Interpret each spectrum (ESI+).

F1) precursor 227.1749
86.095 36 C5H12N+ loss of C7H11NO2
87.098 2
98.096 3 C6H12N+ loss of C6H11NO2
114.090 7 C6H12NO+ loss of C6H11NO
115.086 2 C5H11N2O+ loss of C7H12O
154.159 6 C10H20N+ loss of C2H3NO2
182.153 20 C11H20NO+ loss of CH3NO
183.160 4
199.180 12 C11H23N2O+ loss of CO
227.175 100 precursor
ID: Ion C12H23N2O2+, likely [M+H]+ of C12H22N2O2; structure open. Class: Carboxylic acids and derivatives. Observed at 169 s.
Candidates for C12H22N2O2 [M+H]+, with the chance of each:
  Cyclo(L-leucyl-leucyl), CC(C)CC1NC(=O)C(CC(C)C)NC1=O (51%)
  Cyclo-(Leu-Ile), CCC(C)C1N=C(O)C(CC(C)C)N=C1O (4%)
  not listed (45%)

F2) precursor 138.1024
80.048 19 C5H6N+ loss of C2H6N2
81.059 17
95.074 11
120.068 19
138.103 100 precursor
ID: Ion C7H12N3+, likely [M+H]+ of C7H11N3; structure open. Observed at 591 s.
Candidates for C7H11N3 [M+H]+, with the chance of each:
  4-but-2-en-2-yl-1-methyltriazole, CC=C(C)c1cn(C)nn1 (10%)
  4-(cyclopropylmethyl)-1-methyltriazole, Cn1cc(CC2CC2)nn1 (5%)
  2-methyl-4,5,6,7-tetrahydropyrazolo[4,3-c]pyridine, Cn1cc2c(n1)CCNC2 (4%)
  not listed (81%)

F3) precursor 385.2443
86.095 12 C5H12N+
98.059 5 C5H8NO+
129.101 5 C6H13N2O+
169.131 10
183.150 16
189.123 19 C8H17N2O3+ loss of C10H16N2O2
197.128 31 C10H17N2O2+ loss of C8H16N2O3
211.143 9 C11H19N2O2+ loss of C7H14N2O3
286.175 100 C13H24N3O4+ loss of C5H9NO
287.177 13
310.215 16
385.245 66 precursor
ID: Ion C18H33N4O5+, likely [M+H]+ of C18H32N4O5; structure open. Class: Polypeptides. Observed at 125 s.
Candidates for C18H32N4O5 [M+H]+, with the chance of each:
  CC(C)CC(NC(=O)C1CCCN1C(=O)C(N)C(C)C)C(=O)NCC(=O)O (in silico) (15%)
  CCC(C)C(NC(=O)C1CCCN1C(=O)C(N)C(C)C)C(=O)NCC(=O)O (in silico) (4%)
  not listed (81%)

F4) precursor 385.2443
86.095 26
110.069 14 C5H8N3+
120.087 7
169.134 24
171.125 7
183.149 27 C10H19N2O+
189.128 12 C13H17O+ loss of C5H16N4O4
197.129 62 C10H17N2O2+ loss of C8H16N2O3
198.130 8
211.148 11 C16H19+ loss of C2H14N4O5
286.174 100 C13H24N3O4+ loss of C5H9NO
287.184 9
310.208 25
385.242 72 precursor
ID: Ion C18H33N4O5+, likely [M+H]+ of C18H32N4O5; structure open. Class: Polypeptides. Observed at 124 s.
Candidates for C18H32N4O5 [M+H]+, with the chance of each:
  CC(C)CC(NC(=O)C1CCCN1C(=O)C(N)C(C)C)C(=O)NCC(=O)O (in silico) (15%)
  CCC(C)C(NC(=O)C1CCCN1C(=O)C(N)C(C)C)C(=O)NCC(=O)O (in silico) (4%)
  not listed (81%)

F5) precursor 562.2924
104.052 14 C4H10NS+
130.086 11 C6H12NO2+
175.109 8
185.093 12 C8H13N2O3+
203.103 9
229.155 100 C11H21N2O3+
230.158 11
316.135 10
360.196 14 C21H30NO2S+
ID: Ion C24H44N5O8S+, likely [M+H]+ of C24H43N5O8S; structure open. Observed at 150 s.

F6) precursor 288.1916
86.096 100 C5H12N+
87.100 6
118.085 9 C5H12NO2+ loss of C8H14N2O2
129.101 59 C6H13N2O+ loss of C7H13NO3
130.064 6 C9H8N+ loss of C4H18N2O4
132.103 6
143.118 8
157.098 9
171.111 27 C8H15N2O2+ loss of C5H11NO2
175.107 20 C7H15N2O3+ loss of C6H11NO
288.190 9 precursor
ID: Ion C13H26N3O4+, likely [M+H]+ of C13H25N3O4; structure open. Observed at 124 s.
Candidates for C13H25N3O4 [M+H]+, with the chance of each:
  Gly-Val-Leu, CC(C)CC(NC(=O)C(NC(=O)CN)C(C)C)C(=O)O (10%)
  Gly-Leu-Val, CC(C)CC(NC(=O)CN)C(=O)NC(C(=O)O)C(C)C (8%)
  Leu-Gly-Val, CC(C)CC(N)C(=O)NCC(=O)NC(C(=O)O)C(C)C (7%)
  Gly-Ile-Val, CCC(C)C(NC(=O)CN)C(=O)NC(C(=O)O)C(C)C (6%)
  Gly-Val-Ile, CCC(C)C(NC(=O)C(NC(=O)CN)C(C)C)C(=O)O (5%)
  not listed (64%)

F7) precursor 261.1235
84.082 3
86.059 31
103.054 5 C8H7+ loss of C6H10N2O3
114.054 8 C5H8NO2+ loss of C9H9NO
120.080 72
121.085 5
169.061 5
170.068 43 C7H10N2O3+•
170.093 3
233.128 6 C13H17N2O2+ loss of CO
261.123 100 precursor
ID: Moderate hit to cyclo(Phe-4-Hyp), O=C1NC(Cc2ccccc2)C(=O)N2CC(O)CC12; C14H16N2O3 as [M+H]+. The formula is firmer than the structure. Class: Organic acids and derivatives > Carboxylic acids and derivatives. Observed at 140 s.

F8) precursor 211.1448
86.096 18 C5H12N+ loss of C6H7NO2
114.095 5
115.049 4 C4H7N2O2+ loss of C7H12
154.071 3
155.160 3
183.149 5 C10H19N2O+ loss of CO
193.055 6
194.117 5 C11H16NO2+ loss of NH3
211.144 100 precursor
ID: Ion formula C11H19N2O2+; adduct and structure open. Observed at 349 s.
Candidates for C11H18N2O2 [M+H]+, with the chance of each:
  Cyclo(proline-leucine), CC(C)CC1NC(=O)C2CCCN2C1=O (14%)
  CCCCC1NC(=O)C2CCCN2C1=O (12%)
  not listed (74%)

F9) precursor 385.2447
86.096 23 C5H12N+
98.060 5 C5H8NO+
110.071 9 C5H8N3+
136.076 6 C8H10NO+
169.133 18 C9H17N2O+
170.136 5
183.149 22 C10H19N2O+
189.124 9
197.128 43 C10H17N2O2+ loss of C8H16N2O3
211.147 16 C16H19+ loss of C2H14N4O5
286.177 100
287.179 12
310.209 14 C16H28N3O3+ loss of C2H5NO2
385.244 57 precursor
ID: Ion C18H33N4O5+, likely [M+H]+ of C18H32N4O5; structure open. Class: Polypeptides. Observed at 126 s.
Candidates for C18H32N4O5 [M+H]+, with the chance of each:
  CC(C)CC(NC(=O)C1CCCN1C(=O)C(N)C(C)C)C(=O)NCC(=O)O (in silico) (15%)
  CCC(C)C(NC(=O)C1CCCN1C(=O)C(N)C(C)C)C(=O)NCC(=O)O (in silico) (4%)
  not listed (81%)

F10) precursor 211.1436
86.095 17 C5H12N+ loss of C6H7NO2
96.044 5 C5H6NO+ loss of C6H13NO
114.973 3
122.986 5
130.891 4
157.012 5
171.040 3
183.148 8 C10H19N2O+ loss of CO
184.086 3
185.165 4
211.143 100 precursor
ID: Ion C11H19N2O2+, likely [M+H]+ of C11H18N2O2; structure open. Class: Carboxylic acids and derivatives. Observed at 294 s.
Candidates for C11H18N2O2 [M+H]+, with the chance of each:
  Cyclo(proline-leucine), CC(C)CC1NC(=O)C2CCCN2C1=O (34%)
  not listed (66%)

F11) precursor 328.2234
86.096 5 C5H12N+
169.134 10 C9H17N2O+ loss of C7H13NO3
197.129 12
229.155 100 C11H21N2O3+ loss of C5H9NO
230.159 8
328.224 20 precursor
ID: Ion C16H30N3O4+, likely [M+H]+ of C16H29N3O4; structure open. Class: Carboxylic acids and derivatives. Observed at 137 s.
Candidates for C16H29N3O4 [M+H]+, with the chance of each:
  Diprotin B, CC(C)CC(NC(=O)C1CCCN1C(=O)C(N)C(C)C)C(=O)O (50%)
  CCC(C)C(NC(=O)C1CCCN1C(=O)C(N)C(C)C)C(=O)O (31%)
  not listed (19%)

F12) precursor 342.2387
86.095 12 C5H12N+
183.149 8 C10H19N2O+ loss of C7H13NO3
211.144 11 C11H19N2O2+ loss of C6H13NO2
229.154 100 C11H21N2O3+ loss of C6H11NO
230.158 10
342.239 18 precursor
ID: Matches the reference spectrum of diprotin A. Formula C17H31N3O4, ion [M+H]+, structure CCC(C)C(N)C(=O)N1CCCC1C(=O)NC(C(=O)O)C(C)CC. Stereochemistry is not determined. Class: Carboxylic acids and derivatives. Observed at 147 s.

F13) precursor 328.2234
86.096 5 C5H12N+
129.101 5 C6H13N2O+ loss of C10H17NO3
169.134 30 C9H17N2O+ loss of C7H13NO3
197.129 24 C10H17N2O2+ loss of C6H13NO2
198.131 5
229.155 100 C11H21N2O3+ loss of C5H9NO
230.158 10
231.169 5 C11H23N2O3+ loss of C5H7NO
328.224 32 precursor
ID: Ion C16H30N3O4+, likely [M+H]+ of C16H29N3O4; structure open. Class: Carboxylic acids and derivatives. Observed at 138 s.
Candidates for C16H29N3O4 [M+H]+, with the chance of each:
  Diprotin B, CC(C)CC(NC(=O)C1CCCN1C(=O)C(N)C(C)C)C(=O)O (44%)
  CCC(C)C(NC(=O)C1CCCN1C(=O)C(N)C(C)C)C(=O)O (30%)
  not listed (26%)

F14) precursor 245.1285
130.064 15 C9H8N+ loss of C5H9NO2
143.072 13 C10H9N+•
156.081 14 C11H10N+ loss of C3H7NO2
157.088 20 C11H11N+•
158.097 15 C11H12N+ loss of C3H5NO2
167.073 66 C12H9N+•
168.081 50 C12H10N+ loss of C2H7NO2
170.096 39 C12H12N+ loss of C2H5NO2
171.103 31 C12H13N+•
172.111 100 C12H14N+ loss of C2H3NO2
182.096 61 C13H12N+ loss of CH5NO2
228.102 75
229.103 16
245.131 60
ID: C14H16N2O2, [M+H]+: 1-Ethyl-2,3,4,9-tetrahydro-1H-beta-carboline-3-carboxylic acid or an isomer (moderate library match). CCC1NC(C(=O)O)Cc2c1[nH]c1ccccc21. Observed at 140 s.

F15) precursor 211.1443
86.096 78 C5H12N+ loss of C6H7NO2
87.100 32
97.990 9
98.059 7 C5H8NO+ loss of C6H11NO
124.122 9
131.927 7
138.128 15 C9H16N+ loss of C2H3NO2
154.072 12
166.125 8
167.159 14
183.143 21
192.136 8
193.131 13 C11H17N2O+ loss of H2O
211.145 100 precursor
ID: Ion formula C11H19N2O2+; adduct and structure open. Class: Carboxylic acids and derivatives. Observed at 290 s.
Candidates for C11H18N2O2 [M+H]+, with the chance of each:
  Cyclo(proline-leucine), CC(C)CC1NC(=O)C2CCCN2C1=O (9%)
  CCCCC1NC(=O)C2CCCN2C1=O (3%)
  not listed (88%)

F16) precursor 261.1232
84.080 12 C5H10N+ loss of C9H7NO3
86.060 12 C4H8NO+ loss of C10H9NO2
86.096 9 C5H12N+ loss of C9H5NO3
116.069 16
120.080 100
121.084 9
129.098 9
160.110 8
170.066 10
187.122 14 C12H15N2+ loss of C2H2O3
188.124 8
215.114 26
233.127 11 C13H17N2O2+ loss of CO
261.124 78 precursor
ID: Ion formula C14H17N2O3+; adduct and structure open. Class: Carboxylic acids and derivatives. Observed at 136 s.

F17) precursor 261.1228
84.080 10 C5H10N+ loss of C9H7NO3
86.058 12
86.095 8 C5H12N+ loss of C9H5NO3
116.070 11 C5H10NO2+ loss of C9H7NO
120.080 97
121.084 8
129.101 8 C6H13N2O+ loss of C8H4O2
160.109 9
170.068 22 C7H10N2O3+•
170.093 13
187.122 13 C12H15N2+ loss of C2H2O3
215.116 29 C13H15N2O+ loss of CH2O2
216.120 5
261.122 100 precursor
ID: Ion formula C14H17N2O3+; adduct and structure open. Class: Carboxylic acids and derivatives. Observed at 136 s.

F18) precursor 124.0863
83.059 4 C4H7N2+ loss of C2H3N
97.076 4 C5H9N2+ loss of HCN
115.952 2
124.086 100 precursor
ID: Ion formula C6H10N3+; adduct and structure open. Observed at 447 s.

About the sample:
Study organism: Homo sapiens
Mass spectrometer: maXis
Study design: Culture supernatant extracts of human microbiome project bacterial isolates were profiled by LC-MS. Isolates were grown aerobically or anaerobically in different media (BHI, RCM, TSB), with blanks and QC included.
Extract: SPE, 100% methanol elution
Medium: reinforced clostridial medium
Material: culture supernatant
Strain: Actinomyces cardiffensis F0333
Method: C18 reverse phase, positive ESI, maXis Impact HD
Setting: aerobic
Title: HMP cultures full set
Repository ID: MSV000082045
